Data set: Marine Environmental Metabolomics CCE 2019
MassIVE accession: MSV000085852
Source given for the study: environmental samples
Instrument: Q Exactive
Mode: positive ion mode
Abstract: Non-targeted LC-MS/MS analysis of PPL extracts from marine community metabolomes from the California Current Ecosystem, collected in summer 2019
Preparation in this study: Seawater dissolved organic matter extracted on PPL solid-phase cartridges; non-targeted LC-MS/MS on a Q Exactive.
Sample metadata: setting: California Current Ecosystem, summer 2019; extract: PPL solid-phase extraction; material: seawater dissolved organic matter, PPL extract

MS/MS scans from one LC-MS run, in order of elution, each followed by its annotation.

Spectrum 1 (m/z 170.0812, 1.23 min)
128.071  100 <C6H10NO2+ (C2H2O lost)>, 111.044  68 <C6H7O2+ (C2H5NO lost)>, 83.050  36 <C5H7O+ (C3H5NO2 lost)>, 110.060  35 <C6H8NO+ (C2H4O2 lost)>, 82.066  21 <C5H8N+ (C3H4O3 lost)>, 84.045  18 <C4H6NO+ (C4H6O2 lost)>, 152.071  15 <C8H10NO2+ (H2O lost)>, 170.081  12 <precursor>
86.061  10 <C4H8NO+ (C4H4O2 lost)>, 98.061  10 <C5H8NO+ (C3H4O2 lost)>, 124.076  9 <C7H10NO+ (CH2O2 lost)>, 100.076  8 <C5H10NO+ (C3H2O2 lost)>, 126.055  6 <C6H8NO2+ (C2H4O lost)>, 138.055  4, 125.060  3, 96.045  3
Interpretation: The ion is C8H12NO3+. Possibly formed in the source. Estimated probability 1.00.

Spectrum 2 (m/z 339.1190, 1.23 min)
339.119  100 <precursor>, 321.108  79 <C15H17N2O6+ (H2O lost)>, 293.113  34, 321.146  29, 275.102  27 <C11H17NO7+•>, 322.095  27, 322.135  21, 303.096  17
294.097  16 <C14H16NO6+ (CH3NO lost)>, 232.098  13 <C13H14NO3+>, 196.061  13 <C9H10NO4+>, 276.088  12 <C14H14NO5+ (CH5NO2 lost)>, 303.130  12, 98.061  11 <C5H8NO+>, 159.081  11 <C11H11O+>, 105.071  10 <C8H9+>
160.097  10 <C7H14NO3+>, 110.061  10 <C6H8NO+>, 277.118  10 <C14H17N2O4+ (CH2O3 lost)>, 304.082  10 <C15H14NO6+ (H2O + NH3 lost)>, 175.076  9 <C11H11O2+>, 279.100  9
Interpretation: The ion is C15H19N2O7+. Estimated probability 0.95.

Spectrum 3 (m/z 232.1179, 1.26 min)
140.071  100 <C7H10NO2+ (C3H8O3 lost)>, 98.061  64 <C5H8NO+>, 84.045  50 <C4H6NO+>, 111.045  49 <C6H7O2+>, 126.055  47 <C6H8NO2+>, 83.050  38 <C5H7O+>, 128.071  31 <C6H10NO2+>, 214.107  28
85.029  25 <C4H5O2+>, 110.060  21 <C6H8NO+>, 152.070  21 <C8H10NO2+ (C2H8O3 lost)>, 138.055  21 <C7H8NO2+ (C3H10O3 lost)>, 170.081  18 <C8H12NO3+ (C2H6O2 lost)>, 104.071  14 <C4H10NO2+>, 142.086  14 <C7H12NO2+ (C3H6O3 lost)>, 196.097  14 <C10H14NO3+ (2 H2O lost)>
86.060  13 <C4H8NO+>, 99.044  12 <C5H7O2+>, 96.045  11 <C5H6NO+>, 112.076  11 <C6H10NO+>, 154.050  10 <C7H8NO3+ (C3H10O2 lost)>, 140.034  10
Interpretation: The ion is C10H18NO5+. Estimated probability 1.00.

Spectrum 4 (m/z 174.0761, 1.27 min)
132.066  100 <C5H10NO3+ (C2H2O lost)>, 100.040  47 <C4H6NO2+ (C3H6O2 lost)>, 142.050  36 <C6H8NO3+ (CH4O lost)>, 128.071  33 <C6H10NO2+ (CH2O2 lost)>, 114.055  17 <C5H8NO2+ (C2H4O2 lost)>, 156.066  12 <C7H10NO3+ (H2O lost)>, 96.045  11 <C5H6NO+ (C2H6O3 lost)>, 174.076  10 <precursor>
88.076  9 <C4H10NO+ (C3H2O3 lost)>, 86.061  8 <C4H8NO+ (C3H4O3 lost)>, 98.061  5 <C5H8NO+ (C2H4O3 lost)>, 118.050  5 <C4H8NO3+ (C3H4O lost)>, 82.029  4 <C4H4NO+ (C3H8O3 lost)>, 102.055  3
Interpretation: Ion C7H12NO4+, likely [M+H]+ of C7H11NO4; structure open. Estimated probability 0.91.

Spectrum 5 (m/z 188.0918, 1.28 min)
128.071  100 <C6H10NO2+ (C2H4O2 lost)>, 84.045  52 <C4H6NO+>, 126.055  42 <C6H8NO2+ (C2H6O2 lost)>, 111.044  40 <C6H7O2+ (C2H7NO2 lost)>, 146.081  26 <C6H12NO3+ (C2H2O lost)>, 170.081  24 <C8H12NO3+ (H2O lost)>, 83.050  17 <C5H7O+>, 114.055  16 <C5H8NO2+ (C3H6O2 lost)>
156.066  12 <C7H10NO3+ (CH4O lost)>, 110.060  12 <C6H8NO+ (C2H6O3 lost)>, 188.092  12 <precursor>, 86.061  11 <C4H8NO+>, 82.066  8 <C5H8N+>, 96.045  6 <C5H6NO+ (C3H8O3 lost)>, 98.061  5 <C5H8NO+ (C3H6O3 lost)>, 152.071  5 <C8H10NO2+ (2 H2O lost)>
100.076  4 <C5H10NO+ (C3H4O3 lost)>
Interpretation: The ion is C8H14NO4+. Likely class: Organooxygen compounds. Possibly formed in the source. Estimated probability 1.00.

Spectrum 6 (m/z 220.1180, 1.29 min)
170.081  100 <C8H12NO3+ (CH6O2 lost)>, 128.071  98 <C6H10NO2+ (C3H8O3 lost)>, 111.044  46 <C6H7O2+>, 126.055  25 <C6H8NO2+ (C3H10O3 lost)>, 188.092  23 <C8H14NO4+ (CH4O lost)>, 84.045  19 <C4H6NO+>, 83.050  18 <C5H7O+>, 110.060  16 <C6H8NO+>
82.066  9 <C5H8N+>, 152.071  8 <C8H10NO2+ (CH8O3 lost)>, 99.045  8 <C5H7O2+>, 146.081  7 <C6H12NO3+ (C3H6O2 lost)>, 188.128  7, 100.076  6 <C5H10NO+>, 98.061  6 <C5H8NO+>, 86.061  5 <C4H8NO+>
132.102  5 <C6H14NO2+ (C3H4O3 lost)>, 88.076  4 <C4H10NO+>, 112.076  4 <C6H10NO+>, 126.091  4 <C7H12NO+ (C2H6O4 lost)>, 116.071  3, 114.055  3
Interpretation: The ion is C9H18NO5+. Likely class: Organooxygen compounds. Estimated probability 1.00.

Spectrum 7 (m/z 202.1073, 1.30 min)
99.045  100 <C5H7O2+>, 125.060  90 <C7H9O2+ (C2H7NO2 lost)>, 142.086  88 <C7H12NO2+ (C2H4O2 lost)>, 84.045  80 <C4H6NO+>, 97.065  69 <C6H9O+>, 98.061  69 <C5H8NO+>, 111.044  60 <C6H7O2+ (C3H9NO2 lost)>, 128.071  57 <C6H10NO2+ (C3H6O2 lost)>
202.107  54 <precursor>, 140.071  53 <C7H10NO2+ (C2H6O2 lost)>, 83.050  52 <C5H7O+>, 124.076  43 <C7H10NO+ (C2H6O3 lost)>, 110.060  39 <C6H8NO+ (C3H8O3 lost)>, 75.045  38 <C3H7O2+>, 100.076  32 <C5H10NO+>, 166.086  32 <C9H12NO2+ (2 H2O lost)>
170.081  27 <C8H12NO3+ (CH4O lost)>, 184.097  25 <C9H14NO3+ (H2O lost)>, 126.055  25 <C6H8NO2+ (C3H8O2 lost)>, 96.081  24 <C6H10N+>, 152.071  20 <C8H10NO2+ (CH6O2 lost)>, 82.066  15 <C5H8N+>
Interpretation: The ion is C9H16NO4+. Possibly formed in the source. Estimated probability 1.00.

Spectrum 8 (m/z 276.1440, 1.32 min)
98.061  100 <C5H8NO+>, 88.076  86 <C4H10NO+>, 184.097  74 <C9H14NO3+ (C3H8O3 lost)>, 198.113  69 <C10H16NO3+ (C2H6O3 lost)>, 99.045  65 <C5H7O2+>, 258.134  60 <C12H20NO5+ (H2O lost)>, 97.065  60 <C6H9O+>, 138.055  60 <C7H8NO2+>
156.102  59 <C8H14NO2+>, 244.118  50 <C11H18NO5+ (CH4O lost)>, 230.118  47, 95.050  44 <C6H7O+>, 111.044  42 <C6H7O2+>, 124.076  41 <C7H10NO+>, 125.060  41 <C7H9O2+>, 166.086  41 <C9H12NO2+>
152.071  40, 258.112  40, 83.050  38 <C5H7O+>, 118.086  38 <C5H12NO2+>, 153.055  35, 82.066  35 <C5H8N+>
Interpretation: Ion C12H22NO6+, likely [M+H]+ of C12H21NO6; structure open. Estimated probability 0.86.

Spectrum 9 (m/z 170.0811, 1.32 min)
128.071  100 <C6H10NO2+ (C2H2O lost)>, 111.044  78 <C6H7O2+ (C2H5NO lost)>, 83.050  41 <C5H7O+ (C3H5NO2 lost)>, 110.060  31 <C6H8NO+ (C2H4O2 lost)>, 84.045  23 <C4H6NO+ (C4H6O2 lost)>, 82.066  21 <C5H8N+ (C3H4O3 lost)>, 170.081  13 <precursor>, 152.071  13 <C8H10NO2+ (H2O lost)>
86.061  11 <C4H8NO+ (C4H4O2 lost)>, 98.061  9 <C5H8NO+ (C3H4O2 lost)>, 124.076  7 <C7H10NO+ (CH2O2 lost)>, 100.076  7 <C5H10NO+ (C3H2O2 lost)>, 126.055  6 <C6H8NO2+ (C2H4O lost)>, 96.045  6 <C5H6NO+ (C3H6O2 lost)>, 138.055  4
Interpretation: The ion is C8H12NO3+. Possibly formed in the source. Estimated probability 1.00.

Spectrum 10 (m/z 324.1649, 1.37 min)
292.139  100 <C12H22NO7+ (CH4O lost)>, 130.086  88 <C6H12NO2+>, 87.045  50 <C4H7O2+>, 307.129  24, 306.100  20, 98.061  19 <C5H8NO+>, 274.128  16, 260.113  16 <C11H18NO6+ (C2H8O2 lost)>
127.040  15 <C6H7O3+>, 242.103  13 <C11H16NO5+ (C2H10O3 lost)>, 111.045  12 <C6H7O2+>, 113.060  12 <C6H9O2+>, 95.050  12 <C6H7O+>, 278.104  11, 83.050  10 <C5H7O+>, 131.071  10 <C6H11O3+>
116.071  10 <C5H10NO2+>, 88.076  10 <C4H10NO+>, 115.039  10 <C5H7O3+>, 279.134  10, 306.141  9, 96.045  9 <C5H6NO+>
Interpretation: Ion C13H26NO8+, likely [M+H]+ of C13H25NO8; structure open. Estimated probability 0.93.

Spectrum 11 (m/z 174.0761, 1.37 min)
132.066  100 <C5H10NO3+ (C2H2O lost)>, 100.040  47 <C4H6NO2+ (C3H6O2 lost)>, 142.050  36 <C6H8NO3+ (CH4O lost)>, 128.071  31 <C6H10NO2+ (CH2O2 lost)>, 114.055  18 <C5H8NO2+ (C2H4O2 lost)>, 96.045  12 <C5H6NO+ (C2H6O3 lost)>, 156.066  11 <C7H10NO3+ (H2O lost)>, 174.077  9 <precursor>
86.061  7 <C4H8NO+ (C3H4O3 lost)>, 88.076  5 <C4H10NO+ (C3H2O3 lost)>, 118.050  5 <C4H8NO3+ (C3H4O lost)>, 98.061  3, 82.029  3
Interpretation: Ion C7H12NO4+, likely [M+H]+ of C7H11NO4; structure open. Estimated probability 0.90.

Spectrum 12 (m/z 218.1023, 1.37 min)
126.055  100 <C6H8NO2+ (C3H8O3 lost)>, 84.045  49 <C4H6NO+>, 138.055  43 <C7H8NO2+ (C2H8O3 lost)>, 98.060  31 <C5H8NO+>, 168.066  29 <C8H10NO3+ (CH6O2 lost)>, 158.081  28 <C7H12NO3+ (C2H4O2 lost)>, 140.071  23 <C7H10NO2+ (C2H6O3 lost)>, 111.044  22 <C6H7O2+>
186.076  16 <C8H12NO4+ (CH4O lost)>, 144.066  16 <C6H10NO3+ (C3H6O2 lost)>, 83.050  13 <C5H7O+>, 200.092  13 <C9H14NO4+ (H2O lost)>, 182.081  12 <C9H12NO3+ (2 H2O lost)>, 97.065  12 <C6H9O+>, 168.102  11, 114.055  11 <C5H8NO2+>
96.045  9 <C5H6NO+>, 128.071  9 <C6H10NO2+ (C3H6O3 lost)>, 99.045  9 <C5H7O2+>, 112.076  8 <C6H10NO+>, 113.060  8 <C6H9O2+>, 141.055  8 <C7H9O3+ (C2H7NO2 lost)>
Interpretation: The ion is C9H16NO5+. Estimated probability 1.00.

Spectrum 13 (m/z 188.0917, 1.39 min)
128.071  100 <C6H10NO2+ (C2H4O2 lost)>, 84.045  46 <C4H6NO+>, 111.044  44 <C6H7O2+ (C2H7NO2 lost)>, 126.055  41 <C6H8NO2+ (C2H6O2 lost)>, 170.081  25 <C8H12NO3+ (H2O lost)>, 146.081  23 <C6H12NO3+ (C2H2O lost)>, 83.050  18 <C5H7O+>, 114.055  15 <C5H8NO2+ (C3H6O2 lost)>
110.060  12 <C6H8NO+ (C2H6O3 lost)>, 156.066  12 <C7H10NO3+ (CH4O lost)>, 86.061  11 <C4H8NO+>, 188.092  8 <precursor>, 82.066  8 <C5H8N+>, 98.060  6 <C5H8NO+ (C3H6O3 lost)>, 96.045  6 <C5H6NO+ (C3H8O3 lost)>, 152.071  6 <C8H10NO2+ (2 H2O lost)>
Interpretation: The ion is C8H14NO4+. Likely class: Organooxygen compounds. Possibly formed in the source. Estimated probability 1.00.

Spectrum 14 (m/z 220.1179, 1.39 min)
170.081  100 <C8H12NO3+ (CH6O2 lost)>, 128.071  93 <C6H10NO2+ (C3H8O3 lost)>, 111.044  51 <C6H7O2+>, 126.055  28 <C6H8NO2+ (C3H10O3 lost)>, 84.045  19 <C4H6NO+>, 83.050  18 <C5H7O+>, 188.092  15 <C8H14NO4+ (CH4O lost)>, 110.060  14 <C6H8NO+>
152.071  11 <C8H10NO2+ (CH8O3 lost)>, 82.066  9 <C5H8N+>, 99.045  7 <C5H7O2+>, 98.060  7 <C5H8NO+>, 88.076  7 <C4H10NO+>, 132.102  6 <C6H14NO2+ (C3H4O3 lost)>, 86.061  5 <C4H8NO+>, 188.128  4
116.071  4, 100.076  4, 114.055  3, 96.045  3, 112.076  3
Interpretation: The ion is C9H18NO5+. Likely class: Organooxygen compounds. Estimated probability 1.00.

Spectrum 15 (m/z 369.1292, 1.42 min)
369.128  100 <precursor>, 351.118  81 <C16H19N2O7+ (H2O lost)>, 352.105  50, 333.103  33, 305.112  32 <C12H19NO8+•>, 323.121  31, 334.094  30 <C16H16NO7+ (H2O + NH3 lost)>, 306.098  21 <C15H16NO6+ (CH5NO2 lost)>
217.085  17, 307.129  17 <C15H19N2O5+ (CH2O3 lost)>, 126.056  16 <C6H8NO2+>, 351.159  16, 291.097  16, 308.111  15, 352.147  15, 309.109  15 <C14H17N2O6+ (C2H4O2 lost)>
351.078  14, 154.050  14 <C7H8NO3+>, 288.089  14, 220.097  14 <C12H14NO3+>, 189.091  13 <C12H13O2+>, 161.096  13 <C11H13O+>
Interpretation: The ion is C16H21N2O8+. Estimated probability 0.94.

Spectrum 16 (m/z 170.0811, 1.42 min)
128.071  100 <C6H10NO2+ (C2H2O lost)>, 111.044  77 <C6H7O2+ (C2H5NO lost)>, 83.050  40 <C5H7O+ (C3H5NO2 lost)>, 110.060  25 <C6H8NO+ (C2H4O2 lost)>, 84.045  19 <C4H6NO+ (C4H6O2 lost)>, 82.066  17 <C5H8N+ (C3H4O3 lost)>, 170.081  11 <precursor>, 86.061  11 <C4H8NO+ (C4H4O2 lost)>
98.061  9 <C5H8NO+ (C3H4O2 lost)>, 152.071  9 <C8H10NO2+ (H2O lost)>, 124.076  5 <C7H10NO+ (CH2O2 lost)>, 126.055  5 <C6H8NO2+ (C2H4O lost)>, 96.045  4 <C5H6NO+ (C3H6O2 lost)>, 100.076  4 <C5H10NO+ (C3H2O2 lost)>, 138.055  4
Interpretation: The ion is C8H12NO3+. Possibly formed in the source. Estimated probability 1.00.

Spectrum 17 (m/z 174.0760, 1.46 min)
132.066  100 <C5H10NO3+ (C2H2O lost)>, 100.040  46 <C4H6NO2+ (C3H6O2 lost)>, 142.050  34 <C6H8NO3+ (CH4O lost)>, 128.071  25 <C6H10NO2+ (CH2O2 lost)>, 114.055  14 <C5H8NO2+ (C2H4O2 lost)>, 174.077  9 <precursor>, 96.045  9 <C5H6NO+ (C2H6O3 lost)>, 156.066  8 <C7H10NO3+ (H2O lost)>
86.061  6 <C4H8NO+ (C3H4O3 lost)>, 88.076  5 <C4H10NO+ (C3H2O3 lost)>, 118.050  4, 82.029  4, 98.061  3
Interpretation: Ion C7H12NO4+, likely [M+H]+ of C7H11NO4; structure open. Estimated probability 0.91.

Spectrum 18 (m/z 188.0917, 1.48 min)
128.071  100 <C6H10NO2+ (C2H4O2 lost)>, 84.045  51 <C4H6NO+>, 126.055  50 <C6H8NO2+ (C2H6O2 lost)>, 111.044  37 <C6H7O2+ (C2H7NO2 lost)>, 146.081  30 <C6H12NO3+ (C2H2O lost)>, 170.081  21 <C8H12NO3+ (H2O lost)>, 114.055  18 <C5H8NO2+ (C3H6O2 lost)>, 156.065  14 <C7H10NO3+ (CH4O lost)>
83.050  13 <C5H7O+>, 86.061  11 <C4H8NO+>, 110.060  10 <C6H8NO+ (C2H6O3 lost)>, 188.092  8 <precursor>, 82.066  8 <C5H8N+>, 98.060  5 <C5H8NO+ (C3H6O3 lost)>, 96.045  5 <C5H6NO+ (C3H8O3 lost)>, 152.071  5 <C8H10NO2+ (2 H2O lost)>
Interpretation: The ion is C8H14NO4+. Likely class: Organooxygen compounds. Possibly formed in the source. Estimated probability 1.00.

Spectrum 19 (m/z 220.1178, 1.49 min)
170.081  100 <C8H12NO3+ (CH6O2 lost)>, 128.071  84 <C6H10NO2+ (C3H8O3 lost)>, 111.044  47 <C6H7O2+>, 126.055  32 <C6H8NO2+ (C3H10O3 lost)>, 84.045  19 <C4H6NO+>, 83.050  16 <C5H7O+>, 188.092  14 <C8H14NO4+ (CH4O lost)>, 110.060  13 <C6H8NO+>
152.071  11 <C8H10NO2+ (CH8O3 lost)>, 82.066  9 <C5H8N+>, 98.061  6 <C5H8NO+>, 86.061  5 <C4H8NO+>, 88.076  4 <C4H10NO+>, 132.102  4, 112.076  3
Interpretation: Ion C9H18NO5+, likely [M+H]+ of C9H17NO5; structure open. Estimated probability 0.98.

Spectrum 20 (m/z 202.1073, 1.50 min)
140.071  100 <C7H10NO2+ (C2H6O2 lost)>, 98.060  98 <C5H8NO+>, 84.045  60 <C4H6NO+>, 83.050  50 <C5H7O+>, 142.086  43 <C7H12NO2+ (C2H4O2 lost)>, 111.044  43 <C6H7O2+ (C3H9NO2 lost)>, 99.044  41 <C5H7O2+>, 202.107  39 <precursor>
75.045  34 <C3H7O2+>, 125.060  32 <C7H9O2+ (C2H7NO2 lost)>, 110.060  27 <C6H8NO+ (C3H8O3 lost)>, 128.071  23 <C6H10NO2+ (C3H6O2 lost)>, 97.065  22 <C6H9O+>, 124.076  20 <C7H10NO+ (C2H6O3 lost)>, 126.055  19 <C6H8NO2+ (C3H8O2 lost)>, 86.060  16 <C4H8NO+>
152.070  16 <C8H10NO2+ (CH6O2 lost)>, 184.097  15 <C9H14NO3+ (H2O lost)>, 100.076  15 <C5H10NO+>, 143.070  14 <C7H11O3+ (C2H5NO lost)>, 170.081  13 <C8H12NO3+ (CH4O lost)>, 85.029  9 <C4H5O2+>
Interpretation: The ion is C9H16NO4+. Possibly formed in the source. Estimated probability 1.00.

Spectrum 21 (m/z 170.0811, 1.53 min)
128.071  100 <C6H10NO2+ (C2H2O lost)>, 111.044  70 <C6H7O2+ (C2H5NO lost)>, 83.050  53 <C5H7O+ (C3H5NO2 lost)>, 110.060  41 <C6H8NO+ (C2H4O2 lost)>, 84.045  35, 152.071  24 <C8H10NO2+ (H2O lost)>, 82.066  23 <C5H8N+ (C3H4O3 lost)>, 170.081  23 <precursor>
124.076  17, 98.061  12 <C5H8NO+ (C3H4O2 lost)>, 86.061  11, 138.055  9, 126.055  8, 125.060  7, 96.045  7, 100.076  7 <C5H10NO+ (C3H2O2 lost)>
152.143  6, 95.050  4, 142.086  4
Interpretation: Level 3: related to the [M+H]+ ion of 2-Acetamidophenol, CC(=O)Nc1ccccc1O, with +H2O (+18.0106 Da). Ion formula C8H12NO3+. The link is tentative. Possibly an in-source product of 18.

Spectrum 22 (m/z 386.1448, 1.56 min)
155.034  100 <C7H7O4+>, 351.110  43, 369.122  36, 173.045  28 <C7H9O5+>, 85.029  27 <C4H5O2+>, 111.044  24 <C6H7O2+>, 333.098  23 <C17H17O7+ (2 H2O + NH3 lost)>, 305.103  22 <C16H17O6+ (CH7NO3 lost)>
113.024  20 <C5H5O3+>, 351.071  20, 83.050  20 <C5H7O+>, 287.092  16 <C16H15O5+ (CH9NO4 lost)>, 259.098  15 <C15H15O4+>, 369.083  15, 323.115  14, 131.034  14 <C5H7O4+>
99.045  13 <C5H7O2+>, 127.039  13 <C6H7O3+>, 368.100  12, 87.045  12 <C4H7O2+>, 350.090  11, 333.060  11
Interpretation: Ion C17H24NO9+, likely [M+NH4]+ of C17H20O9; structure open. Estimated probability 0.96.

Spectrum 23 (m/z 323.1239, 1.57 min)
323.124  100 <precursor>, 305.114  35 <C15H17N2O5+ (H2O lost)>, 277.118  13, 305.148  8, 306.099  8 <C15H16NO6+ (NH3 lost)>, 111.045  8 <C6H7O2+>, 259.106  7 <C11H17NO6+•>, 261.124  7 <C14H17N2O3+ (CH2O3 lost)>
305.075  6, 287.101  6, 306.141  6, 127.039  6 <C6H7O3+>, 101.060  6 <C5H9O2+>, 234.113  6 <C13H16NO3+ (C2H3NO3 lost)>, 83.050  5 <C5H7O+>, 85.029  5 <C4H5O2+>
278.103  5 <C14H16NO5+ (CH3NO lost)>, 109.065  5 <C7H9O+>, 118.086  5 <C5H12NO2+>, 279.135  5 <C14H19N2O4+ (CO2 lost)>, 136.076  5 <C8H10NO+>, 263.103  5 <C13H15N2O4+ (C2H4O2 lost)>
Interpretation: The ion is C15H19N2O6+. Estimated probability 0.99.

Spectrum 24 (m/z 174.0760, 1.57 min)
132.066  100 <C5H10NO3+ (C2H2O lost)>, 128.071  59 <C6H10NO2+ (CH2O2 lost)>, 100.040  40 <C4H6NO2+ (C3H6O2 lost)>, 142.050  31 <C6H8NO3+ (CH4O lost)>, 114.055  23 <C5H8NO2+ (C2H4O2 lost)>, 156.066  17 <C7H10NO3+ (H2O lost)>, 96.045  15 <C5H6NO+ (C2H6O3 lost)>, 86.061  12 <C4H8NO+ (C3H4O3 lost)>
174.076  11 <precursor>, 88.076  8 <C4H10NO+ (C3H2O3 lost)>, 98.061  6 <C5H8NO+ (C2H4O3 lost)>, 142.086  4, 82.029  4 <C4H4NO+ (C3H8O3 lost)>, 110.060  3
Interpretation: The ion is C7H12NO4+. Likely class: Carboxylic acids and derivatives. Estimated probability 1.00.

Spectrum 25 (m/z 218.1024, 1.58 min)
126.055  100 <C6H8NO2+ (C3H8O3 lost)>, 84.045  42 <C4H6NO+>, 138.055  32 <C7H8NO2+ (C2H8O3 lost)>, 98.061  29 <C5H8NO+>, 158.081  24 <C7H12NO3+ (C2H4O2 lost)>, 168.066  23 <C8H10NO3+ (CH6O2 lost)>, 140.071  17 <C7H10NO2+ (C2H6O3 lost)>, 168.102  17
182.081  16 <C9H12NO3+ (2 H2O lost)>, 111.044  14 <C6H7O2+>, 144.066  14 <C6H10NO3+ (C3H6O2 lost)>, 186.076  13 <C8H12NO4+ (CH4O lost)>, 200.092  12 <C9H14NO4+ (H2O lost)>, 97.065  12 <C6H9O+>, 83.050  10 <C5H7O+>, 141.055  9 <C7H9O3+ (C2H7NO2 lost)>
114.056  8 <C5H8NO2+>, 128.071  8 <C6H10NO2+ (C3H6O3 lost)>, 140.107  7 <C8H14NO+ (CH2O4 lost)>, 113.060  7 <C6H9O2+>, 96.045  7 <C5H6NO+>, 110.061  7 <C6H8NO+>
Interpretation: The ion is C9H16NO5+. Estimated probability 1.00.
